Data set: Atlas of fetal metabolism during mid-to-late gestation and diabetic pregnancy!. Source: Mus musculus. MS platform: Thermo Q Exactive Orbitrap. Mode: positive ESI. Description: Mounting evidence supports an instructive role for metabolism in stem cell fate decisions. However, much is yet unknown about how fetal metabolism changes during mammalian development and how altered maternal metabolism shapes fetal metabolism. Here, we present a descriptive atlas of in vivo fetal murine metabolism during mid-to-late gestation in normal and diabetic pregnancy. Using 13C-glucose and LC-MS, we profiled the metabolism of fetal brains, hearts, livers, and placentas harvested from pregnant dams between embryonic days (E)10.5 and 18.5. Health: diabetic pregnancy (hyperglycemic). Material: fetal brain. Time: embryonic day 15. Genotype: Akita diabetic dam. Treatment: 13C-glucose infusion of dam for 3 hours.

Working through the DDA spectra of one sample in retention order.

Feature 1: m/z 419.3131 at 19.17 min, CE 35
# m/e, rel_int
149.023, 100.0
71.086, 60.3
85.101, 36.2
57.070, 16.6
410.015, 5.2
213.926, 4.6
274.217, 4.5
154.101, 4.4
Level 4: C26H43O4+.
Peak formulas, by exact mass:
57.070: C4H9+
71.086: C5H11+
85.101: C6H13+
149.023: C8H5O3+

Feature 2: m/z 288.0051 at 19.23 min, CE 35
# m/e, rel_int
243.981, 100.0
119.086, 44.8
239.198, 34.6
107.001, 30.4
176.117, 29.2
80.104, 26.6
Not annotated.

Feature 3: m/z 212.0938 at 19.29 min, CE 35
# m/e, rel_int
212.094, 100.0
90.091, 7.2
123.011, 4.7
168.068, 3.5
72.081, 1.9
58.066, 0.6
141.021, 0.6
The ion is C7H18NO4S+. Likely class: Organic sulfonic acids and derivatives. (p = 1.00).
Peak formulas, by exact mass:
58.066: C3H8N+
72.081: C4H10N+
90.091: C4H12NO+
123.011: C3H7O3S+
141.021: C3H9O4S+
168.068: C5H14NO3S+
212.094: C7H18NO4S+ (precursor)

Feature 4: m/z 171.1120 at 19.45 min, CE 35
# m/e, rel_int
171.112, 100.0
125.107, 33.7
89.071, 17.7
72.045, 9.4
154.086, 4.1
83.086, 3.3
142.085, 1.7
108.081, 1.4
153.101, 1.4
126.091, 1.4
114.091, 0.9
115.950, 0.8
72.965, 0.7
The ion is C8H15N2O2+. (p = 0.99).
Peak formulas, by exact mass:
72.045: C3H6NO+
83.086: C6H11+
89.071: C3H9N2O+
108.081: C7H10N+
125.107: C7H13N2+
126.091: C7H12NO+
142.085: C7H12NO2+
153.101: C8H13N2O+
154.086: C8H12NO2+
171.112: C8H15N2O2+ (precursor)
Chance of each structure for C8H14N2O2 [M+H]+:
10% 1,5-diazecane-2,6-dione, O=C1CCCCNC(=O)CCN1
90% other

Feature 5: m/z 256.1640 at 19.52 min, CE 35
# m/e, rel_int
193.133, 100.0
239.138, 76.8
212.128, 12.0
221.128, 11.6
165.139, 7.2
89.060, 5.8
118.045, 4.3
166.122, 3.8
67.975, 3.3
Likely formula C12H18N2O3 ([M+NH4]+, ion C12H22N3O3+). (p = 0.94).
Peak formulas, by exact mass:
165.139: C10H17N2+
193.133: C11H17N2O+
212.128: C11H18NO3+
221.128: C12H17N2O2+
239.138: C12H19N2O3+

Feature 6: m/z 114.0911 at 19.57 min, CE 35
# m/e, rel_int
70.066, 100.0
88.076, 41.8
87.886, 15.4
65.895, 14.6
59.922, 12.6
The ion is C6H12NO+. (p = 0.97).
Peak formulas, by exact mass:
70.066: C4H8N+
88.076: C4H10NO+
Chance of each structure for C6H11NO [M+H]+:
26% 2,4,5-trimethyl-2,5-dihydro-1,3-oxazole, CC1=NC(C)OC1C
74% other

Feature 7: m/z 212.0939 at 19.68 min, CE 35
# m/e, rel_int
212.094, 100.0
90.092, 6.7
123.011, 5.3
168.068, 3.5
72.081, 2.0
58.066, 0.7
The ion is C7H18NO4S+. Likely class: Organic sulfonic acids and derivatives. (p = 1.00).
Peak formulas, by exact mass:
58.066: C3H8N+
72.081: C4H10N+
90.092: C4H12NO+
123.011: C3H7O3S+
168.068: C5H14NO3S+
212.094: C7H18NO4S+ (precursor)

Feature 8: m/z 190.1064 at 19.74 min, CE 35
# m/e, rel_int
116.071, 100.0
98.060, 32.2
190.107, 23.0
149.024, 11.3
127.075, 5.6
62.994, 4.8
The ion is C8H16NO4+. Likely class: Carboxylic acids and derivatives. (p = 1.00).
Peak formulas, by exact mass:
98.060: C5H8NO+
116.071: C5H10NO2+
127.075: C7H11O2+
190.107: C8H16NO4+ (precursor)

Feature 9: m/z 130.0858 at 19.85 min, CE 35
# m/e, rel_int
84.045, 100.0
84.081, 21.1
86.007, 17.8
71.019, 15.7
The ion is C6H12NO2+. (p = 1.00).
Peak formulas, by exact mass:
84.045: C4H6NO+
84.081: C5H10N+

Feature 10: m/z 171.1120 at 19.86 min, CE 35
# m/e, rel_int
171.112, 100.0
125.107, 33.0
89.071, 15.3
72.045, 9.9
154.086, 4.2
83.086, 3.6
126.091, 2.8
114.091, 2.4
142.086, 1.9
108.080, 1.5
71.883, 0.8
The ion is C8H15N2O2+. (p = 0.99).
Peak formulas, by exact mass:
72.045: C3H6NO+
83.086: C6H11+
89.071: C3H9N2O+
108.080: C7H10N+
114.091: C6H12NO+
125.107: C7H13N2+
126.091: C7H12NO+
142.086: C7H12NO2+
154.086: C8H12NO2+
171.112: C8H15N2O2+ (precursor)
Chance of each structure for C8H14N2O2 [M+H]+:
10% 1,5-diazecane-2,6-dione, O=C1CCCCNC(=O)CCN1
90% other

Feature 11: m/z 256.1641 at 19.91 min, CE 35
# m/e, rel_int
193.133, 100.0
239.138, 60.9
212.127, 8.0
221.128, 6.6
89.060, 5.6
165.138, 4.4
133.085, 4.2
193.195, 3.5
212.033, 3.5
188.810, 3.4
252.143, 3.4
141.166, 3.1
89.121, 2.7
Likely formula C12H18N2O3 ([M+NH4]+, ion C12H22N3O3+). (p = 0.94).
Peak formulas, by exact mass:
165.138: C10H17N2+
193.133: C11H17N2O+
221.128: C12H17N2O2+
239.138: C12H19N2O3+

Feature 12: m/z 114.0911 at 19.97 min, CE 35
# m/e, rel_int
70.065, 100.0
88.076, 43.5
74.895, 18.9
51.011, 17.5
The ion is C6H12NO+. (p = 0.98).
Peak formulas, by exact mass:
70.065: C4H8N+
88.076: C4H10NO+
Chance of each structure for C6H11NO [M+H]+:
26% 2,4,5-trimethyl-2,5-dihydro-1,3-oxazole, CC1=NC(C)OC1C
74% other

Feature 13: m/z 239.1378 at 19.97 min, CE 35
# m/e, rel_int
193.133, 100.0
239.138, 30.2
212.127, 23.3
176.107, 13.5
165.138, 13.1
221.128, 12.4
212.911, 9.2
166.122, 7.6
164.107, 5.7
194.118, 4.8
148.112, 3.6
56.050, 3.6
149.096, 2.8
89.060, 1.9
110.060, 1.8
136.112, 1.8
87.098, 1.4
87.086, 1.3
The ion is C12H19N2O3+. (p = 0.98).
Peak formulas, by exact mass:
164.107: C10H14NO+
165.138: C10H17N2+
166.122: C10H16NO+
176.107: C11H14NO+
193.133: C11H17N2O+
194.118: C11H16NO2+
212.127: C11H18NO3+
221.128: C12H17N2O2+
239.138: C12H19N2O3+ (precursor)

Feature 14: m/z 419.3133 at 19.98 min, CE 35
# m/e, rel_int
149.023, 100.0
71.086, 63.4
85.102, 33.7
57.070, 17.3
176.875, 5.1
Precursor ion composition C26H43O4+; no structure assigned.
Peak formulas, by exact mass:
57.070: C4H9+
71.086: C5H11+
85.102: C6H13+
149.023: C8H5O3+

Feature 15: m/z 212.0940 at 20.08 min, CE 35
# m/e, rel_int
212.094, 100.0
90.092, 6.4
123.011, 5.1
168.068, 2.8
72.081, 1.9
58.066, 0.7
The ion is C7H18NO4S+. Likely class: Organic sulfonic acids and derivatives. (p = 1.00).
Peak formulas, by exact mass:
58.066: C3H8N+
72.081: C4H10N+
90.092: C4H12NO+
123.011: C3H7O3S+
168.068: C5H14NO3S+
212.094: C7H18NO4S+ (precursor)

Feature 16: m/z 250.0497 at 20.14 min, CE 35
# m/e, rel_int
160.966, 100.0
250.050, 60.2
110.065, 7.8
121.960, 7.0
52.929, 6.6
The ion is C7H17KNO4S+. Another ion of the same compound would help confirm this. (p = 0.97).
Peak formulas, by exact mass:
160.966: C3H6KO3S+
250.050: C7H17KNO4S+ (precursor)

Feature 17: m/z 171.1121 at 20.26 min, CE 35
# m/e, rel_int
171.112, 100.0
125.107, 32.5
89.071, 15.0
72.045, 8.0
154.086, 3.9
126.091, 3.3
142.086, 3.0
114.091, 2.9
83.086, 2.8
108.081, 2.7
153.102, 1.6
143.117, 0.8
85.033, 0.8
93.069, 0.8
The ion is C8H15N2O2+. (p = 0.99).
Peak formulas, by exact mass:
72.045: C3H6NO+
83.086: C6H11+
89.071: C3H9N2O+
108.081: C7H10N+
114.091: C6H12NO+
125.107: C7H13N2+
126.091: C7H12NO+
142.086: C7H12NO2+
153.102: C8H13N2O+
154.086: C8H12NO2+
171.112: C8H15N2O2+ (precursor)
Chance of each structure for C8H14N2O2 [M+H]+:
10% 1,5-diazecane-2,6-dione, O=C1CCCCNC(=O)CCN1
90% other

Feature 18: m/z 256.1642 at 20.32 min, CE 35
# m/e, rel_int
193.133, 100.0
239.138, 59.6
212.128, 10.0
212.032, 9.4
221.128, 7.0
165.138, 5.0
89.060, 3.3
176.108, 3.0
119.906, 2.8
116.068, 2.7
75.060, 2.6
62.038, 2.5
Likely formula C12H18N2O3 ([M+NH4]+, ion C12H22N3O3+). (p = 0.94).
Peak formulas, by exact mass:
165.138: C10H17N2+
193.133: C11H17N2O+
212.128: C11H18NO3+
221.128: C12H17N2O2+
239.138: C12H19N2O3+

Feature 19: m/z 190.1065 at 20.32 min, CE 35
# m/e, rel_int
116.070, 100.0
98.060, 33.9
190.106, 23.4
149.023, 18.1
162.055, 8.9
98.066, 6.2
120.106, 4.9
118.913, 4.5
The ion is C8H16NO4+. (p = 1.00).
Peak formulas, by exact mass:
98.060: C5H8NO+
116.070: C5H10NO2+
190.106: C8H16NO4+ (precursor)

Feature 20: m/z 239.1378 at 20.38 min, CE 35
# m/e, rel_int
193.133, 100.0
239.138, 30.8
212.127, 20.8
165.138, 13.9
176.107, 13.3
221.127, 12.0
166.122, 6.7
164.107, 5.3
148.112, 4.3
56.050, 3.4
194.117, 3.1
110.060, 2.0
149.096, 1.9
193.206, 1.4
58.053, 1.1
The ion is C12H19N2O3+. Likely class: Carboxylic acids and derivatives. (p = 0.98).
Peak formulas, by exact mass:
148.112: C10H14N+
164.107: C10H14NO+
165.138: C10H17N2+
166.122: C10H16NO+
176.107: C11H14NO+
193.133: C11H17N2O+
212.127: C11H18NO3+
221.127: C12H17N2O2+
239.138: C12H19N2O3+ (precursor)

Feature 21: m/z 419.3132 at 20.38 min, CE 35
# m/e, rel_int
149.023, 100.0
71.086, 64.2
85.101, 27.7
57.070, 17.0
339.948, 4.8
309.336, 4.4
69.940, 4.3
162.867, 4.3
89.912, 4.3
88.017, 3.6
The ion is C26H43O4+. Likely class: Benzene and substituted derivatives. (p = 1.00).
Peak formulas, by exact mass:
57.070: C4H9+
71.086: C5H11+
85.101: C6H13+
149.023: C8H5O3+

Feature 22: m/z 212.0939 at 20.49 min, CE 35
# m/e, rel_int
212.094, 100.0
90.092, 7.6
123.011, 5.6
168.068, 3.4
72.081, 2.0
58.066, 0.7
The ion is C7H18NO4S+. (p = 1.00).
Peak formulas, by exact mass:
58.066: C3H8N+
72.081: C4H10N+
90.092: C4H12NO+
123.011: C3H7O3S+
168.068: C5H14NO3S+
212.094: C7H18NO4S+ (precursor)

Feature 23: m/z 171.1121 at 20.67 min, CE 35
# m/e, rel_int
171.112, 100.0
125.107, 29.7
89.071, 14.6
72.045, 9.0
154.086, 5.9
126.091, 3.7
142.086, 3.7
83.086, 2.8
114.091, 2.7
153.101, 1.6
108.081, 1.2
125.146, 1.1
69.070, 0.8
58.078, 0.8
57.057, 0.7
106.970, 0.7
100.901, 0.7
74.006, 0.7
The ion is C8H15N2O2+. (p = 0.99).
Peak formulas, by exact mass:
72.045: C3H6NO+
83.086: C6H11+
89.071: C3H9N2O+
114.091: C6H12NO+
125.107: C7H13N2+
126.091: C7H12NO+
142.086: C7H12NO2+
153.101: C8H13N2O+
154.086: C8H12NO2+
171.112: C8H15N2O2+ (precursor)
Chance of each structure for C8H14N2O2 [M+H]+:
10% 1,5-diazecane-2,6-dione, O=C1CCCCNC(=O)CCN1
90% other

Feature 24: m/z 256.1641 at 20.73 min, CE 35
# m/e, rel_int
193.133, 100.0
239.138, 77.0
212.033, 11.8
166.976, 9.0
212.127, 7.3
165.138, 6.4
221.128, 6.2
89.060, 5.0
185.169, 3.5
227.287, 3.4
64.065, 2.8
Likely formula C12H18N2O3 ([M+NH4]+, ion C12H22N3O3+). (p = 0.94).
Peak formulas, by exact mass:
165.138: C10H17N2+
193.133: C11H17N2O+
221.128: C12H17N2O2+
239.138: C12H19N2O3+

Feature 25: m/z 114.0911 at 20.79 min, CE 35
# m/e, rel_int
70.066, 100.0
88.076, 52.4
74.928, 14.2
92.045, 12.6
The ion is C6H12NO+. (p = 1.00).
Peak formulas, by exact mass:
70.066: C4H8N+
88.076: C4H10NO+
Chance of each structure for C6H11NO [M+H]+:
26% 2,4,5-trimethyl-2,5-dihydro-1,3-oxazole, CC1=NC(C)OC1C
74% other

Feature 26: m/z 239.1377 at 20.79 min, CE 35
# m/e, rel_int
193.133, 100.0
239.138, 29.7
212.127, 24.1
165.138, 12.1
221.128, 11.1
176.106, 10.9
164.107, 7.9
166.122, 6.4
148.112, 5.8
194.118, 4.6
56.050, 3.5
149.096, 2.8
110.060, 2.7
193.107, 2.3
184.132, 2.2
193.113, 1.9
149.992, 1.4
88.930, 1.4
The ion is C12H19N2O3+. (p = 0.98).
Peak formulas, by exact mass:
148.112: C10H14N+
164.107: C10H14NO+
165.138: C10H17N2+
166.122: C10H16NO+
176.106: C11H14NO+
193.133: C11H17N2O+
194.118: C11H16NO2+
212.127: C11H18NO3+
221.128: C12H17N2O2+
239.138: C12H19N2O3+ (precursor)

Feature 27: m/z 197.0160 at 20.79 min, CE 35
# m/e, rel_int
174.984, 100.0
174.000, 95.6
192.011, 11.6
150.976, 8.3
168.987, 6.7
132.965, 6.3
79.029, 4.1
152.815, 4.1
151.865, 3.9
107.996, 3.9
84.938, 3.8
Not annotated.

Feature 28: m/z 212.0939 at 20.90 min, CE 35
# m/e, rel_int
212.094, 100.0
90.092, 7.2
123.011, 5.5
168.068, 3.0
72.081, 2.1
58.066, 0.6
The ion is C7H18NO4S+. Likely class: Organic sulfonic acids and derivatives. (p = 1.00).
Peak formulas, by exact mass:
58.066: C3H8N+
72.081: C4H10N+
90.092: C4H12NO+
123.011: C3H7O3S+
168.068: C5H14NO3S+
212.094: C7H18NO4S+ (precursor)

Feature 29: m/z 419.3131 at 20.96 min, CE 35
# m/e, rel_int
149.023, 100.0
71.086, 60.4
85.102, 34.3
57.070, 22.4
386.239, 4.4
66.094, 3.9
Level 4: C26H43O4+.
Peak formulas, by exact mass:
57.070: C4H9+
71.086: C5H11+
85.102: C6H13+
149.023: C8H5O3+
